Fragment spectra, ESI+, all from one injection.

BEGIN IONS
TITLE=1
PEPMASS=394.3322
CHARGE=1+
394.332 100 C24H44NO3+ precursor
72.081 30 C4H10N+
277.216 16 C18H29O2+
81.070 8 C6H9+
107.086 7 C8H11+
165.127 7 C11H17O+
86.097 7 C5H12N+
93.070 7 C7H9+
95.086 7 C7H11+
109.101 7 C8H13+
END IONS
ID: Composition C24H44NO3+; not identified further. tR 882 s.

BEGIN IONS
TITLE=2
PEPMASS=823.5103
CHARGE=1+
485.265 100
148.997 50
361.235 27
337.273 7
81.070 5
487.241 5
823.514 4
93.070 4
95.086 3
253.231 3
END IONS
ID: No annotation. tR 893 s.

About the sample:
Species: Solanum lycopersicum
Instrument: Q Exactive
Study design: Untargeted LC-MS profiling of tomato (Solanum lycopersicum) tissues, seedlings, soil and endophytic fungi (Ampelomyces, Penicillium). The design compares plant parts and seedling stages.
Sample: time: 48h; material: Seedling; method: Scherzo column, positive ESI, Q Exactive; extract: methanol-water (1:1)
Project: Tomato Endophyte Positive Mode
